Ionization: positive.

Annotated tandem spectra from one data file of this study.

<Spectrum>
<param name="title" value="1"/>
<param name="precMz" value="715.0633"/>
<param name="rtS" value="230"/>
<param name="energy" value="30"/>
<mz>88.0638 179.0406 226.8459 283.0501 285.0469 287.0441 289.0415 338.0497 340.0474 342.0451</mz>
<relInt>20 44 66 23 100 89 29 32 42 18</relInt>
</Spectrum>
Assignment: Unassigned.

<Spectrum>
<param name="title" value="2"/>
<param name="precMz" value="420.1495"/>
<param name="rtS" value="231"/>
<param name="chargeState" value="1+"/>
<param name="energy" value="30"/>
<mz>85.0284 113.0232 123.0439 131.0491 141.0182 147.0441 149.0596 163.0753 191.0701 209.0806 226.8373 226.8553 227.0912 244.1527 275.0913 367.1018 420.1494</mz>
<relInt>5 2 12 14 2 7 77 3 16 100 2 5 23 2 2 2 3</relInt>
<annotation>"C4H5O2+" "" "C7H7O2+" "C9H7O+" "" "C9H7O2+" "C9H9O2+" "" "C11H11O3+" "C11H13O4+" "" "" "C11H15O5+" "" "" "" "C17H26NO11+ (precursor)"</annotation>
</Spectrum>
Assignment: Ion C17H26NO11+, likely [M+NH4]+ of C17H22O11; structure open. (p = 0.93).
Ranked candidates for C17H22O11 [M+NH4]+: O=C(CCC(O)Cc1ccc(O)c(O)c1)OC1OC(C(=O)O)C(O)C(O)C1O (0.18) | O=C(CCC(O)Cc1cc(O)cc(O)c1)OC1OC(C(=O)O)C(O)C(O)C1O (0.04) | none of these (0.78)

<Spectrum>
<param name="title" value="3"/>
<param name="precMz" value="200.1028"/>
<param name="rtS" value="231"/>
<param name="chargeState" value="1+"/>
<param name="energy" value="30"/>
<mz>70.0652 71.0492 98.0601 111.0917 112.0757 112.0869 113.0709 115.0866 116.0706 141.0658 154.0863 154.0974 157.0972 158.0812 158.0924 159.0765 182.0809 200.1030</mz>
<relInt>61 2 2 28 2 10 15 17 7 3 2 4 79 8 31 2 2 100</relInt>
<annotation>"C4H8N+" "" "" "C6H11N2+ loss of C2H3NO3" "" "C5H10N3+ loss of C3H4O3" "C5H9N2O+ loss of C3H5NO2" "C5H11N2O+ loss of C3H3NO2" "C5H10NO2+ loss of C3H4N2O" "" "" "C7H12N3O+ loss of CH2O2" "C7H13N2O2+ loss of HNCO" "C7H12NO3+ loss of CH2N2" "C6H12N3O2+ loss of C2H2O" "" "" "C8H14N3O3+ (precursor)"</annotation>
</Spectrum>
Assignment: Ion formula C8H14N3O3+; adduct and structure open. Class: Carboxylic acids and derivatives. (p = 1.00)

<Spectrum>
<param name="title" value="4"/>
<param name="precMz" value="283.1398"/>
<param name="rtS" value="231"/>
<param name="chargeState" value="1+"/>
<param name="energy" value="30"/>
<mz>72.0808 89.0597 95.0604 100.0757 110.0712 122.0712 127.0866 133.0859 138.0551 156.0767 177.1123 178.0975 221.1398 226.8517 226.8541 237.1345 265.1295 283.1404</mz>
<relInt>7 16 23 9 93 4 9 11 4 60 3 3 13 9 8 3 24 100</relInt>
<annotation>"C4H10N+" "C4H9O2+" "C5H7N2+" "C5H10NO+" "C5H8N3+" "" "C6H11N2O+" "C6H13O3+" "" "C6H10N3O2+" "" "" "C11H17N4O+ loss of CH2O3" "" "" "" "C12H17N4O3+ loss of H2O" "C12H19N4O4+ (precursor)"</annotation>
</Spectrum>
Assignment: Ion C12H19N4O4+, likely [M+H]+ of C12H18N4O4; structure open. Class: Carboxylic acids and derivatives. (p = 0.95)

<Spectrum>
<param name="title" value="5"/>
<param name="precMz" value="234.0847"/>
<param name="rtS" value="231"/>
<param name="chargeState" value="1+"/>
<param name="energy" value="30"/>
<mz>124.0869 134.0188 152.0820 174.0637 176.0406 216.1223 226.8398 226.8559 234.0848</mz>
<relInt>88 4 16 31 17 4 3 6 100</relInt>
<annotation>"C6H10N3+" "" "C7H10N3O+ loss of C2H3NaO2" "C7H9N3NaO+ loss of C2H4O2" "" "" "" "" "C9H13N3NaO3+ (precursor)"</annotation>
</Spectrum>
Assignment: Ion C9H13N3NaO3+, likely [M+Na]+ of C9H13N3O3; structure open. Class: Carboxylic acids and derivatives. (p = 0.97)

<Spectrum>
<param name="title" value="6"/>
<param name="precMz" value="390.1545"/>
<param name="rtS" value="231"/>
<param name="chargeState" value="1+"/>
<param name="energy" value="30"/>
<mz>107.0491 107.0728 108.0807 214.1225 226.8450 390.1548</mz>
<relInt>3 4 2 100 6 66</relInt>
<annotation>"" "" "" "C14H16NO+" "" "C20H24NO7+ (precursor)"</annotation>
</Spectrum>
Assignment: Best ion formula, uncertain: C20H24NO7+. (p = 0.88)

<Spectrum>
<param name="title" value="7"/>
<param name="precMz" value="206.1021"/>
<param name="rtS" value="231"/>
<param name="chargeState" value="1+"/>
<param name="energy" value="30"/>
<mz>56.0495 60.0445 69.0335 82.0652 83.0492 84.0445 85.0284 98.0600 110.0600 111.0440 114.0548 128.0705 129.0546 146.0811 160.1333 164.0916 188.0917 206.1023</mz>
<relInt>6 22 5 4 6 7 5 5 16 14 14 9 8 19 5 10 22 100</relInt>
<annotation>"C3H6N+" "C2H6NO+" "C4H5O+" "C5H8N+" "C5H7O+" "C4H6NO+" "C4H5O2+" "C5H8NO+" "C6H8NO+ loss of C2H8O4" "C6H7O2+ loss of C2H9NO3" "C5H8NO2+ loss of C3H8O3" "C6H10NO2+ loss of C2H6O3" "C6H9O3+ loss of C2H7NO2" "C6H12NO3+ loss of C2H4O2" "" "C6H14NO4+ loss of C2H2O" "C8H14NO4+ loss of H2O" "C8H16NO5+ (precursor)"</annotation>
</Spectrum>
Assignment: Ion formula C8H16NO5+; adduct and structure open. (p = 1.00)

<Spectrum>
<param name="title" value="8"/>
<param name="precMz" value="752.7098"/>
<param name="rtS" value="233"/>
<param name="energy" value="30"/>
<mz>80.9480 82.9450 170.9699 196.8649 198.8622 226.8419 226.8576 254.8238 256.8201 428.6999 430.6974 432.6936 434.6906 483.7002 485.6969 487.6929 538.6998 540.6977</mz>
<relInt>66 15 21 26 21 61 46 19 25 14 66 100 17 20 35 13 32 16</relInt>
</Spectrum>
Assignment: No confident match or formula.

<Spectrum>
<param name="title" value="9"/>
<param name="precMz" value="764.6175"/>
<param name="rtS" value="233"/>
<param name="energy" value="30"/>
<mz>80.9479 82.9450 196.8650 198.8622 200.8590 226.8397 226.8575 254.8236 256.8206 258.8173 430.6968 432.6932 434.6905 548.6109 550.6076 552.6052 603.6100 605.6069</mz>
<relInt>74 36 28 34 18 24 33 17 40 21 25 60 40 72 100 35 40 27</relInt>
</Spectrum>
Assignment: Not annotated.

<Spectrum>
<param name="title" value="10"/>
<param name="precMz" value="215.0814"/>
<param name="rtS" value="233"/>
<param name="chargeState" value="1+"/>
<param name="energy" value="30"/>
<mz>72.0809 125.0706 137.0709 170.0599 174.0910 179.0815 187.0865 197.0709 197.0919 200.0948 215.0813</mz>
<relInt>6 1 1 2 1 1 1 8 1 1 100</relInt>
<annotation>"" "" "" "C11H8NO+ loss of CH3NO" "" "" "C11H11N2O+ loss of CO" "C12H9N2O+ loss of H2O" "" "" "C12H11N2O2+ (precursor)"</annotation>
</Spectrum>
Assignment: Ion formula C12H11N2O2+; adduct and structure open. (p = 0.99)

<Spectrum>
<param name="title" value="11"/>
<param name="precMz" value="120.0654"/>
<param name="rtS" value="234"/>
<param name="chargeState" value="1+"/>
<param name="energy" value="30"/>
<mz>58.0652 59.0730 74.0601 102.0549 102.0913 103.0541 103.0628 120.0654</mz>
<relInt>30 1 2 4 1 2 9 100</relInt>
<annotation>"C3H8N+ loss of CH2O3" "" "C3H8NO+ loss of CH2O2" "C4H8NO2+ loss of H2O" "" "" "" "C4H10NO3+ (precursor)"</annotation>
</Spectrum>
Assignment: Ion formula C4H10NO3+; adduct and structure open. Class: Carboxylic acids and derivatives. (p = 1.00).
Ranked candidates for C4H9NO3 [M+H]+: 2-hydroxy-N,N-dimethyl-2-oxoethanamine oxide, C[N+](C)([O-])CC(=O)O (in silico) (0.07) | 2-[hydroxy(methyl)amino]propanoic acid, CC(C(=O)O)N(C)O (in silico) (0.04) | none of these (0.89)

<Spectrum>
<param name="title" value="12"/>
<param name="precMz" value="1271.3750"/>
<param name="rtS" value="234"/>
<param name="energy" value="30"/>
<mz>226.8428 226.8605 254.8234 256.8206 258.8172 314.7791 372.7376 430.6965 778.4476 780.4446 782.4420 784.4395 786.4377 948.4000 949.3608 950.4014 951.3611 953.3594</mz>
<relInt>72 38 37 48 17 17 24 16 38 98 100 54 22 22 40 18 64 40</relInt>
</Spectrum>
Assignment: Not annotated.

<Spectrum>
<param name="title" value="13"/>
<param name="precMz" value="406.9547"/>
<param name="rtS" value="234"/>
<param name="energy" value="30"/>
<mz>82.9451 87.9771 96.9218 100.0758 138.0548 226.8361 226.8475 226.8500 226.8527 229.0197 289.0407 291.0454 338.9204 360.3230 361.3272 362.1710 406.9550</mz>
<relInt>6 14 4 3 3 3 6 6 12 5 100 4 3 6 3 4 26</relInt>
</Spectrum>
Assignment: No confident match or formula.

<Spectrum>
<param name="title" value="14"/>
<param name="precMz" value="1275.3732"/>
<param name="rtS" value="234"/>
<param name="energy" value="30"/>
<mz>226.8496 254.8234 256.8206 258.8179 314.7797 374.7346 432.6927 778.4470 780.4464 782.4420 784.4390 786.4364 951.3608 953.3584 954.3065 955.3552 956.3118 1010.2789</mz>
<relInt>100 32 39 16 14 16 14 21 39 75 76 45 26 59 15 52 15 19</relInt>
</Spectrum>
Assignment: Unknown.

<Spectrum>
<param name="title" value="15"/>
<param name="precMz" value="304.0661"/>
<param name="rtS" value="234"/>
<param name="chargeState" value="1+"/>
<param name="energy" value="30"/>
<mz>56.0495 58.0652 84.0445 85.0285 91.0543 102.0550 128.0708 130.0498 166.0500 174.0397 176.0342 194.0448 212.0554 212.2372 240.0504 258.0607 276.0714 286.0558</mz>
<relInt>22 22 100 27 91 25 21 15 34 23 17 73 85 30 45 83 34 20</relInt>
<annotation>"C3H6N+" "C3H8N+" "C4H6NO+" "C4H5O2+" "C7H7+" "C4H8NO2+" "C6H10NO2+" "C5H8NO3+" "C8H8NO3+" "C6H8NO5+" "C9H6NO3+" "C9H8NO4+" "C9H10NO5+ loss of C2H4O4" "" "C10H10NO6+ loss of CH2O2 + H2O" "C10H12NO7+ loss of CH2O2" "C10H14NO8+ loss of CO" "C11H12NO8+ loss of H2O"</annotation>
</Spectrum>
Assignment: Ion formula C11H14NO9+; adduct and structure open. Class: Carboxylic acids and derivatives. (p = 1.00)

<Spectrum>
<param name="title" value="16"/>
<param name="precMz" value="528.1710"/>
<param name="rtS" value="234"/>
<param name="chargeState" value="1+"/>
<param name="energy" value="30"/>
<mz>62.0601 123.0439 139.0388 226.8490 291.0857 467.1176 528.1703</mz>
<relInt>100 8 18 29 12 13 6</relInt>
<annotation>"" "C7H7O2+" "C7H7O3+" "" "C15H15O6+" "C21H23O12+ loss of C2H7NO" "C23H30NO13+ (precursor)"</annotation>
</Spectrum>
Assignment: Formula only (level 4): ion C23H30NO13+; adduct uncertain.

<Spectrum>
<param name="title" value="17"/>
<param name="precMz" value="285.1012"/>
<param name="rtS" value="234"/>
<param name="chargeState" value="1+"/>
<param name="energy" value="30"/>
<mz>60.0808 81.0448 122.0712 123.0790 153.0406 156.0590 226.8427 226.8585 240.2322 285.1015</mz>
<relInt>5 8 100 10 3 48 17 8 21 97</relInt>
<annotation>"C3H10N+" "C4H5N2+" "C6H8N3+" "C6H9N3+•" "" "C6H10N3S+" "" "" "" "C11H17N4O3S+ (precursor)"</annotation>
</Spectrum>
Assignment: Ion C11H17N4O3S+, likely [M+H]+ of C11H16N4O3S; structure open. (p = 0.93).
Ranked candidates for C11H16N4O3S [M+H]+: CC(=O)NC(CSCc1cnc(C)nc1N)C(=O)O (in silico) (0.23) | none of these (0.77)

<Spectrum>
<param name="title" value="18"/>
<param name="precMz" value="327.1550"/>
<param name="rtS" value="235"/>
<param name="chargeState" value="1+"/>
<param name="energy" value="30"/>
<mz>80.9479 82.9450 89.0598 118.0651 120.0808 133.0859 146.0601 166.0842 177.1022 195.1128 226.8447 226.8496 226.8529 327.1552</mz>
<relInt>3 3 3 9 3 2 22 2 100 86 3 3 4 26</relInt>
<annotation>"" "" "" "C8H8N+" "" "" "C9H8NO+" "" "C10H13N2O+" "C10H15N2O2+" "" "" "" "C15H23N2O6+ (precursor)"</annotation>
</Spectrum>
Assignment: Ion C15H23N2O6+, likely [M+H]+ of C15H22N2O6; structure open. (p = 0.92)

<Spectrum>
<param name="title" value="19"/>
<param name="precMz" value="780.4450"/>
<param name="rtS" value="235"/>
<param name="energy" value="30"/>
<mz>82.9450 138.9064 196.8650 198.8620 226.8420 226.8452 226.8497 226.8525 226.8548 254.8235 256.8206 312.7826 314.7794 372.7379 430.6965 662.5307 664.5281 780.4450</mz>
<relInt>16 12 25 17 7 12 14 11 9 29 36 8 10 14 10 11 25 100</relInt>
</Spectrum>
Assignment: Unassigned.

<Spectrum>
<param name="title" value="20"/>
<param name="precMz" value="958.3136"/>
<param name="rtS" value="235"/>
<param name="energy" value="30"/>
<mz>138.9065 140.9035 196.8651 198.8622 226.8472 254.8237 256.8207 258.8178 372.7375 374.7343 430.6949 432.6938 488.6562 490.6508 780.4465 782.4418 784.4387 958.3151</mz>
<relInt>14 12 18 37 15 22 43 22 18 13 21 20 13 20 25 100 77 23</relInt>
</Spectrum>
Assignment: No annotation.

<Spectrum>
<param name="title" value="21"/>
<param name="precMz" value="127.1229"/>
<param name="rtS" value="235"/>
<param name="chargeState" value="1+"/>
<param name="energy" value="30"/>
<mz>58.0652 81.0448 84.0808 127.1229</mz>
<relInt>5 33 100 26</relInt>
<annotation>"C3H8N+ loss of C4H7N" "" "C5H10N+ loss of C2H5N" "C7H15N2+ (precursor)"</annotation>
</Spectrum>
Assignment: Ion formula C7H15N2+; adduct and structure open. (p = 1.00)

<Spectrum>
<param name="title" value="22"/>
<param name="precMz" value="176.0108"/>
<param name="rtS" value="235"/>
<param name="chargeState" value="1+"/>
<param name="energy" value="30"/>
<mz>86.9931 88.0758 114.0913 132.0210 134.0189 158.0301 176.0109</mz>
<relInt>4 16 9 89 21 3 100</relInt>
<annotation>"" "" "" "C6H7KN+ loss of CO2" "" "" "C7H7KNO2+ (precursor)"</annotation>
</Spectrum>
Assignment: Ion formula C7H7KNO2+; adduct and structure open. Another ion of the same compound would help confirm this. (p = 0.94)

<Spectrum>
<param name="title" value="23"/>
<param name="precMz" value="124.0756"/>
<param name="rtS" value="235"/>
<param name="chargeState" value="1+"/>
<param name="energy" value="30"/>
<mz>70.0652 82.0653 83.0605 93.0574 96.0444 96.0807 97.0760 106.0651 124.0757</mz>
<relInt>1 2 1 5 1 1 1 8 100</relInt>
<annotation>"C4H8N+ loss of C3H2O" "C5H8N+ loss of C2H2O" "" "C6H7N+•" "C5H6NO+ loss of C2H4" "C6H10N+ loss of CO" "" "C7H8N+ loss of H2O" "C7H10NO+ (precursor)"</annotation>
</Spectrum>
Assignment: Ion formula C7H10NO+; adduct and structure open. (p = 0.99)

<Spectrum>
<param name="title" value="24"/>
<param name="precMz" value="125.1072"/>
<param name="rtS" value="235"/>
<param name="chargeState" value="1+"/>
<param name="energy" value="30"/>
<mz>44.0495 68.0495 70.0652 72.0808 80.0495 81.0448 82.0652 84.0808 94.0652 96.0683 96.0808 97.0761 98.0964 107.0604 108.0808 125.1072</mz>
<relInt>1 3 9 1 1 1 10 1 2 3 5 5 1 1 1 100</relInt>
<annotation>"C2H6N+ loss of C5H7N" "C4H6N+ loss of C3H7N" "C4H8N+ loss of C3H5N" "C4H10N+ loss of C3H3N" "C5H6N+ loss of C2H7N" "C4H5N2+ loss of C3H8" "C5H8N+ loss of C2H5N" "C5H10N+ loss of C2H3N" "C6H8N+ loss of CH5N" "" "C6H10N+ loss of CH3N" "C5H9N2+ loss of C2H4" "C6H12N+ loss of HCN" "" "C7H10N+ loss of NH3" "C7H13N2+ (precursor)"</annotation>
</Spectrum>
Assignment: Ion formula C7H13N2+; adduct and structure open. (p = 1.00)

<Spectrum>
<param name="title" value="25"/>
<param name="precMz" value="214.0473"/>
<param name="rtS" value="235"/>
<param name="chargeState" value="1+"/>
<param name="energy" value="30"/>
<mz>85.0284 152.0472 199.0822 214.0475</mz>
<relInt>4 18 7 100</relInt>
<annotation>"C4H5O2+" "C6H11KNO+ loss of CH2O3" "" "C7H13KNO4+ (precursor)"</annotation>
</Spectrum>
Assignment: Ion formula C7H13KNO4+; adduct and structure open. Another ion of the same compound would help confirm this. (p = 0.93)

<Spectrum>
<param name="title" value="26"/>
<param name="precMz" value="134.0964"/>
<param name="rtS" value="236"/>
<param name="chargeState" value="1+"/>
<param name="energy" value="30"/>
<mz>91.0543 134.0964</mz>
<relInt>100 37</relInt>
<annotation>"C7H7+ loss of C2H5N" "C9H12N+ (precursor)"</annotation>
</Spectrum>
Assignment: Ion formula C9H12N+; adduct and structure open. (p = 0.99)

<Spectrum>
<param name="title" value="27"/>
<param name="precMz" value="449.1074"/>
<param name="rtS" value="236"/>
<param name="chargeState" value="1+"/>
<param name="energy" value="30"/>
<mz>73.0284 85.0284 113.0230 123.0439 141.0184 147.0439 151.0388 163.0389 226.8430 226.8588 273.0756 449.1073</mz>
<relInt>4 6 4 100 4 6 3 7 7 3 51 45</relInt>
<annotation>"" "C4H5O2+" "" "C7H7O2+" "" "C9H7O2+" "" "C9H7O3+" "" "" "C15H13O5+" "C21H21O11+ (precursor)"</annotation>
</Spectrum>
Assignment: Ion formula C21H21O11+; adduct and structure open. (p = 0.99)

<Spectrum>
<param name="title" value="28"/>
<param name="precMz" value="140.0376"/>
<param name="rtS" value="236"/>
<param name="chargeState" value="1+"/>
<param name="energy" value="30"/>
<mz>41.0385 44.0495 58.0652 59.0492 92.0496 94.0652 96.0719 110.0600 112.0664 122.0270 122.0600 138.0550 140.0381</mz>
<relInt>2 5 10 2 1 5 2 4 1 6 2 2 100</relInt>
<annotation>"C3H5+ loss of H5NO3S" "C2H6N+ loss of CH4O3S" "C3H8N+ loss of H2O3S" "C3H7O+ loss of H3NO2S" "" "" "" "" "" "C3H8NO2S+ loss of H2O" "" "" "C3H10NO3S+ (precursor)"</annotation>
</Spectrum>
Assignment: Ion C3H10NO3S+, likely [M+H]+ of C3H9NO3S; structure open. Class: Organic sulfonic acids and derivatives. (p = 1.00).
Ranked candidates for C3H9NO3S [M+H]+: N-Methyltaurine, CNCCS(=O)(=O)O (0.22) | 2-aminopropane-1-sulfonic acid, CC(N)CS(=O)(=O)O (0.16) | Homotaurine, NCCCS(=O)(=O)O (0.06) | none of these (0.56)

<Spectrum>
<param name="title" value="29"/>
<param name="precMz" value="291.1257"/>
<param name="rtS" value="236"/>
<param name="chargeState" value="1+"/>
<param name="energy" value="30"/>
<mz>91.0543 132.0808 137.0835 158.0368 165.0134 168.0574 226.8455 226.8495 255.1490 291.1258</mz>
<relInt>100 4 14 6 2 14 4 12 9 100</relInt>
<annotation>"C7H7+" "C9H10N+" "C5H14ClN2+" "C7H9ClNO+" "" "C9H11ClN+" "" "" "C16H19N2O+ loss of HCl" "C16H20ClN2O+ (precursor)"</annotation>
</Spectrum>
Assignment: Ion C16H20ClN2O+, likely [M+H]+ of C16H19ClN2O; structure open. (p = 0.93)
